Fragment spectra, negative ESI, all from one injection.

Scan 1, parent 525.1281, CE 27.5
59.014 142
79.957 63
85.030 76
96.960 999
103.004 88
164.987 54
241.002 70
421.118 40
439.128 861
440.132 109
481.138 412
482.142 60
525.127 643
Likely formula C20H30O14S ([M-H]-, ion C20H29O14S-).
Peak formulas, by exact mass: 59.014 C2H3O2- | 85.030 C4H5O2- | 96.960 HO4S- | 103.004 C3H3O4- | 164.987 C4H5O5S- | 241.002 C6H9O8S- | 421.118 C17H25O10S- (C3H4O4 lost) | 439.128 C17H27O11S- (C3H2O3 lost) | 481.138 C19H29O12S- (CO2 lost) | 525.127 C20H29O14S- (precursor)

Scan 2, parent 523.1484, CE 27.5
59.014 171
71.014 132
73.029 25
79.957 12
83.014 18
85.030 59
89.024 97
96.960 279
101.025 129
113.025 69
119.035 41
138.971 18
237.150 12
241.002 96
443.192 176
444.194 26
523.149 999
Likely formula C21H32O13S ([M-H]-, ion C21H31O13S-).
Peak formulas, by exact mass: 59.014 C2H3O2- | 71.014 C3H3O2- | 73.029 C3H5O2- | 83.014 C4H3O2- | 85.030 C4H5O2- | 89.024 C3H5O3- | 96.960 HO4S- | 101.025 C4H5O3- | 113.025 C5H5O3- | 119.035 C4H7O4- | 138.971 C2H3O5S- | 237.150 C14H21O3- | 241.002 C6H9O8S- | 443.192 C21H31O10- (SO3 lost) | 523.149 C21H31O13S- (precursor)

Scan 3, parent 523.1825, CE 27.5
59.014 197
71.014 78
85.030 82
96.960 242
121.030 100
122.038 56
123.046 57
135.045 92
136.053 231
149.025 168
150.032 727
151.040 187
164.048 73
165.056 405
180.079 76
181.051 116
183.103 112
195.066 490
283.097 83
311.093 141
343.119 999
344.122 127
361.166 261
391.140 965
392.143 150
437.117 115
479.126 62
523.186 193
Likely formula C25H32O12 ([M-H]-, ion C25H31O12-).
Peak formulas, by exact mass: 59.014 C2H3O2- | 71.014 C3H3O2- | 85.030 C4H5O2- | 121.030 C7H5O2- | 123.046 C7H7O2- | 135.045 C8H7O2- | 136.053 C8H8O2-• | 149.025 C8H5O3- | 150.032 C8H6O3-• | 151.040 C8H7O3- | 165.056 C9H9O3- | 181.051 C9H9O4- | 183.103 C10H15O3- | 195.066 C10H11O4- | 283.097 C17H15O4- | 311.093 C18H15O5- | 343.119 C19H19O6- (C6H12O6 lost) | 361.166 C20H25O6- (C5H6O6 lost) | 391.140 C20H23O8- (C5H8O4 lost) | 523.186 C25H31O12- (precursor)

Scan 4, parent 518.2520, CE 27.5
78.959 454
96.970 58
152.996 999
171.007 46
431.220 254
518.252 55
Lipid LPS 18:3 (C24H42NO9P, [M-H]-); chains and positions are not fixed.
Peak formulas, by exact mass: 78.959 O3P- | 96.970 H2O4P- | 152.996 C3H6O5P- | 171.007 C3H8O6P- | 431.220 C21H36O7P- (C3H5NO2 lost) | 518.252 C24H41NO9P- (precursor)

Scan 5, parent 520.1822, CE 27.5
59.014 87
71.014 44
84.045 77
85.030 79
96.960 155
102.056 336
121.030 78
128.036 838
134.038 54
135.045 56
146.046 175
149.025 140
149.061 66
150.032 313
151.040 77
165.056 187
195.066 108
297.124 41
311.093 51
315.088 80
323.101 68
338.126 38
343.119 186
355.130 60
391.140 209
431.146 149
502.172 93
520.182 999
Likely formula C25H31NO11 ([M-H]-, ion C25H30NO11-).
Candidates for C25H31NO11 [M-H]-, with the chance of each: COc1cc(C(O)C(CO)Oc2ccc(CCC(=O)NC(CCC(=O)O)C(=O)O)cc2OC)ccc1O (in silico): 0.17 | not listed: 0.83
Peak formulas, by exact mass: 59.014 C2H3O2- | 71.014 C3H3O2- | 84.045 C4H6NO- | 85.030 C4H5O2- | 102.056 C4H8NO2- | 121.030 C7H5O2- | 128.036 C5H6NO3- | 135.045 C8H7O2- | 146.046 C5H8NO4- | 149.025 C8H5O3- | 149.061 C9H9O2- | 150.032 C8H6O3-• | 151.040 C8H7O3- | 165.056 C9H9O3- | 195.066 C10H11O4- | 311.093 C18H15O5- | 315.088 C17H15O6- | 338.126 C16H20NO7- (C9H10O4 lost) | 343.119 C19H19O6- (C6H11NO5 lost) | 391.140 C20H23O8- (C5H7NO3 lost) | 502.172 C25H28NO10- (H2O lost) | 520.182 C25H30NO11- (precursor)

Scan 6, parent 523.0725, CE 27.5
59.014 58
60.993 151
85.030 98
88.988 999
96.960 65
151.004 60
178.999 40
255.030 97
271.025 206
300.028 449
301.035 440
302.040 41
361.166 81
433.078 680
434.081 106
Best ion formula, uncertain: C22H19O15-.
Peak formulas, by exact mass: 59.014 C2H3O2- | 60.993 CHO3- | 85.030 C4H5O2- | 88.988 C2HO4- | 300.028 C15H8O7-• | 301.035 C15H9O7- | 433.078 C20H17O11- (C2H2O4 lost)

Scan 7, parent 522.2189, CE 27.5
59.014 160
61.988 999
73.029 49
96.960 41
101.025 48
Formula only (level 4): ion C22H36NO13-; adduct uncertain.
Peak formulas, by exact mass: 59.014 C2H3O2- | 73.029 C3H5O2- | 101.025 C4H5O3-

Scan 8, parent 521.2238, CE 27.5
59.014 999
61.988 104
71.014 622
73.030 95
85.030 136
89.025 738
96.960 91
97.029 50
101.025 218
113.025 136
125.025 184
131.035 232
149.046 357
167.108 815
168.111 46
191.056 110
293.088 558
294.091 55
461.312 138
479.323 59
The ion is C23H37O13-.
Peak formulas, by exact mass: 59.014 C2H3O2- | 71.014 C3H3O2- | 73.030 C3H5O2- | 85.030 C4H5O2- | 89.025 C3H5O3- | 97.029 C5H5O2- | 101.025 C4H5O3- | 113.025 C5H5O3- | 125.025 C6H5O3- | 131.035 C5H7O4- | 149.046 C5H9O5- | 167.108 C10H15O2- | 191.056 C7H11O6- | 293.088 C11H17O9-

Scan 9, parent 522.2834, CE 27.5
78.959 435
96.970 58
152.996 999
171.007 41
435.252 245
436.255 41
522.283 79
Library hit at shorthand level: LPS 18:1 | C24H46NO9P | [M-H]-.
Peak formulas, by exact mass: 78.959 O3P- | 96.970 H2O4P- | 152.996 C3H6O5P- | 171.007 C3H8O6P- | 435.252 C21H40O7P- (C3H5NO2 lost) | 522.283 C24H45NO9P- (precursor)

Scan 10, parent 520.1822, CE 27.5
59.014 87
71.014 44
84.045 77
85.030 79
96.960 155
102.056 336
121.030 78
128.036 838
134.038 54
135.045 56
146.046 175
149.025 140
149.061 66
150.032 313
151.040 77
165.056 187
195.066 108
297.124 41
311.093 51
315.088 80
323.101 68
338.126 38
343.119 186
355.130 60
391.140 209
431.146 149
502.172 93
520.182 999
Likely formula C25H31NO11 ([M-H]-, ion C25H30NO11-).
Candidates for C25H31NO11 [M-H]-, with the chance of each: COc1cc(C(O)C(CO)Oc2ccc(CCC(=O)NC(CCC(=O)O)C(=O)O)cc2OC)ccc1O (in silico): 0.17 | not listed: 0.83
Peak formulas, by exact mass: 59.014 C2H3O2- | 71.014 C3H3O2- | 84.045 C4H6NO- | 85.030 C4H5O2- | 102.056 C4H8NO2- | 121.030 C7H5O2- | 128.036 C5H6NO3- | 135.045 C8H7O2- | 146.046 C5H8NO4- | 149.025 C8H5O3- | 149.061 C9H9O2- | 150.032 C8H6O3-• | 151.040 C8H7O3- | 165.056 C9H9O3- | 195.066 C10H11O4- | 311.093 C18H15O5- | 315.088 C17H15O6- | 338.126 C16H20NO7- (C9H10O4 lost) | 343.119 C19H19O6- (C6H11NO5 lost) | 391.140 C20H23O8- (C5H7NO3 lost) | 502.172 C25H28NO10- (H2O lost) | 520.182 C25H30NO11- (precursor)

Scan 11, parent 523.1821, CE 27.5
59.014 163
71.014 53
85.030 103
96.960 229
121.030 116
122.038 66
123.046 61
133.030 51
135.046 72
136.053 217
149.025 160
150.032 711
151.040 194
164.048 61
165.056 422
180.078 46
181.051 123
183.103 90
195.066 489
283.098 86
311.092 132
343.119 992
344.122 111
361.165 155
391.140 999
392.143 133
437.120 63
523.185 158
Likely formula C25H32O12 ([M-H]-, ion C25H31O12-).
Peak formulas, by exact mass: 59.014 C2H3O2- | 71.014 C3H3O2- | 85.030 C4H5O2- | 121.030 C7H5O2- | 123.046 C7H7O2- | 133.030 C8H5O2- | 135.046 C8H7O2- | 136.053 C8H8O2-• | 149.025 C8H5O3- | 150.032 C8H6O3-• | 151.040 C8H7O3- | 165.056 C9H9O3- | 181.051 C9H9O4- | 183.103 C10H15O3- | 195.066 C10H11O4- | 283.098 C17H15O4- | 311.092 C18H15O5- | 343.119 C19H19O6- (C6H12O6 lost) | 361.165 C20H25O6- (C5H6O6 lost) | 391.140 C20H23O8- (C5H8O4 lost) | 523.185 C25H31O12- (precursor)

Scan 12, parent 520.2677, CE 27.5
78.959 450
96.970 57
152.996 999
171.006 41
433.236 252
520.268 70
Likely formula C24H44NO9P ([M-H]-, ion C24H43NO9P-).
Peak formulas, by exact mass: 78.959 O3P- | 96.970 H2O4P- | 152.996 C3H6O5P- | 171.006 C3H8O6P- | 433.236 C21H38O7P- (C3H5NO2 lost) | 520.268 C24H43NO9P- (precursor)

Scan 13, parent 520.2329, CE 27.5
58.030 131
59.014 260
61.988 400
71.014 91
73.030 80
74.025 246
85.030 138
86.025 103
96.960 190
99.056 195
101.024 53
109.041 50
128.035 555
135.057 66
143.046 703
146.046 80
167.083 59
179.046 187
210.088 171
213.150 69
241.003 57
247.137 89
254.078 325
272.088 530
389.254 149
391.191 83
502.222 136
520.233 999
The ion is C22H38N3O9S-. Class: Carboxylic acids and derivatives.
Peak formulas, by exact mass: 58.030 C2H4NO- | 59.014 C2H3O2- | 71.014 C3H3O2- | 73.030 C3H5O2- | 74.025 C2H4NO2- | 85.030 C4H5O2- | 86.025 C3H4NO2- | 96.960 HO4S- | 99.056 C4H7N2O- | 101.024 C4H5O3- | 109.041 C5H5N2O- | 128.035 C5H6NO3- | 135.057 C7H7N2O- | 143.046 C5H7N2O3- | 146.046 C5H8NO4- | 167.083 C8H11N2O2- | 179.046 C8H7N2O3- | 210.088 C9H12N3O3- | 213.150 C12H21O3- | 241.003 C6H9O8S- | 247.137 C12H23O3S- | 254.078 C10H12N3O5- | 272.088 C10H14N3O6- | 389.254 C20H37O7- (C2HN3O2S lost) | 391.191 C17H31N2O6S- (C5H7NO3 lost) | 502.222 C22H36N3O8S- (H2O lost) | 520.233 C22H38N3O9S- (precursor)

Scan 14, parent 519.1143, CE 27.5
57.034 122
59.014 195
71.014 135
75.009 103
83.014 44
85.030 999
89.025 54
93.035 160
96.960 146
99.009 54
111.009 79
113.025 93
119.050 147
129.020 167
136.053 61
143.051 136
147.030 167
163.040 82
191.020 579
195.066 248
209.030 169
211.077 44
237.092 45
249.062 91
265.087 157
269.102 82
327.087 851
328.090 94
The ion is C24H23O13-. Class: Organooxygen compounds.
Peak formulas, by exact mass: 57.034 C3H5O- | 59.014 C2H3O2- | 71.014 C3H3O2- | 75.009 C2H3O3- | 83.014 C4H3O2- | 85.030 C4H5O2- | 89.025 C3H5O3- | 93.035 C6H5O- | 99.009 C4H3O3- | 111.009 C5H3O3- | 113.025 C5H5O3- | 119.050 C8H7O- | 129.020 C5H5O4- | 143.051 C10H7O- | 147.030 C5H7O5- | 163.040 C9H7O3- | 191.020 C6H7O7- | 195.066 C10H11O4- | 209.030 C6H9O8- | 211.077 C14H11O2- | 237.092 C16H13O2- | 249.062 C9H13O8- | 265.087 C17H13O3- | 327.087 C18H15O6- (C6H8O7 lost)

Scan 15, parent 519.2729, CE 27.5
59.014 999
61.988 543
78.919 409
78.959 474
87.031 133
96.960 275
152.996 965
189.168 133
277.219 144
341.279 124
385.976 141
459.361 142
No confident match or formula.

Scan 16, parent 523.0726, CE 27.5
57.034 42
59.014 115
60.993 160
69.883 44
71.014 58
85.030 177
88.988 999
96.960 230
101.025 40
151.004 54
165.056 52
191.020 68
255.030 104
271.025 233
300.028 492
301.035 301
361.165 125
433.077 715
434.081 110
Best ion formula, uncertain: C22H19O15-.
Peak formulas, by exact mass: 57.034 C3H5O- | 59.014 C2H3O2- | 60.993 CHO3- | 71.014 C3H3O2- | 85.030 C4H5O2- | 88.988 C2HO4- | 101.025 C4H5O3- | 165.056 C9H9O3- | 191.020 C6H7O7- | 300.028 C15H8O7-• | 301.035 C15H9O7- | 433.077 C20H17O11- (C2H2O4 lost)

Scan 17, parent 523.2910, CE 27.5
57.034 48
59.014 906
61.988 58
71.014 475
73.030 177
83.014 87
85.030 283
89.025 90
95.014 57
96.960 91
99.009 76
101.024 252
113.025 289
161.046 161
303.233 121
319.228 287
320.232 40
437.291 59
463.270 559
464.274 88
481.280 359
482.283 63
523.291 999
The ion is C28H43O9-.
Peak formulas, by exact mass: 57.034 C3H5O- | 59.014 C2H3O2- | 71.014 C3H3O2- | 73.030 C3H5O2- | 83.014 C4H3O2- | 85.030 C4H5O2- | 89.025 C3H5O3- | 95.014 C5H3O2- | 99.009 C4H3O3- | 101.024 C4H5O3- | 113.025 C5H5O3- | 161.046 C6H9O5- | 303.233 C20H31O2- | 319.228 C20H31O3- | 437.291 C25H41O6- (C3H2O3 lost) | 463.270 C26H39O7- (C2H4O2 lost) | 481.280 C26H41O8- (C2H2O lost) | 523.291 C28H43O9- (precursor)

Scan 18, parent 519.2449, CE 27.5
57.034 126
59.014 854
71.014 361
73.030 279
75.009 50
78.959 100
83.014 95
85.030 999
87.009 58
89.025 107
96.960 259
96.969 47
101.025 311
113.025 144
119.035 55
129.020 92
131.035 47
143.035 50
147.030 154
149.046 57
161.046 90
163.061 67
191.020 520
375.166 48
Likely formula C24H40O12 ([M-H]-, ion C24H39O12-).
Peak formulas, by exact mass: 57.034 C3H5O- | 59.014 C2H3O2- | 71.014 C3H3O2- | 73.030 C3H5O2- | 75.009 C2H3O3- | 83.014 C4H3O2- | 85.030 C4H5O2- | 87.009 C3H3O3- | 89.025 C3H5O3- | 101.025 C4H5O3- | 113.025 C5H5O3- | 119.035 C4H7O4- | 129.020 C5H5O4- | 131.035 C5H7O4- | 143.035 C6H7O4- | 147.030 C5H7O5- | 149.046 C5H9O5- | 161.046 C6H9O5- | 163.061 C6H11O5- | 191.020 C6H7O7- | 375.166 C17H27O9- (C7H12O3 lost)

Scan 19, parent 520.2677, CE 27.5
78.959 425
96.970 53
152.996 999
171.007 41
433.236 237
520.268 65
Likely formula C24H44NO9P ([M-H]-, ion C24H43NO9P-).
Peak formulas, by exact mass: 78.959 O3P- | 96.970 H2O4P- | 152.996 C3H6O5P- | 171.007 C3H8O6P- | 433.236 C21H38O7P- (C3H5NO2 lost) | 520.268 C24H43NO9P- (precursor)

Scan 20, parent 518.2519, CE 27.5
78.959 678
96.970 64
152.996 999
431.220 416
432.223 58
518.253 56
Lipid LPS 18:3 (C24H42NO9P, [M-H]-); chains and positions are not fixed.
Peak formulas, by exact mass: 78.959 O3P- | 96.970 H2O4P- | 152.996 C3H6O5P- | 431.220 C21H36O7P- (C3H5NO2 lost) | 518.253 C24H41NO9P- (precursor)

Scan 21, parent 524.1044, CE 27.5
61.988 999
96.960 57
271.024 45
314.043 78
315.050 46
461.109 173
Formula only (level 4): ion C22H22NO14-; adduct uncertain.
Peak formulas, by exact mass: 315.050 C16H11O7-

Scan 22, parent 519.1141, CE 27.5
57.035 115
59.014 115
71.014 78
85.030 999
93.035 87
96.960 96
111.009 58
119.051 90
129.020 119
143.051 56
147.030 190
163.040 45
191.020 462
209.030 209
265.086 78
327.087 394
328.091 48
The ion is C24H23O13-.
Peak formulas, by exact mass: 57.035 C3H5O- | 59.014 C2H3O2- | 71.014 C3H3O2- | 85.030 C4H5O2- | 93.035 C6H5O- | 111.009 C5H3O3- | 119.051 C8H7O- | 129.020 C5H5O4- | 143.051 C10H7O- | 147.030 C5H7O5- | 163.040 C9H7O3- | 191.020 C6H7O7- | 209.030 C6H9O8- | 265.086 C17H13O3- | 327.087 C18H15O6- (C6H8O7 lost)

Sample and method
Source given for the study: Pithecellobium dulce
Acquired on: Q Exactive
Title: Reference metabolome of Pithecellobium dulce, several tissues, redundant spectra removed
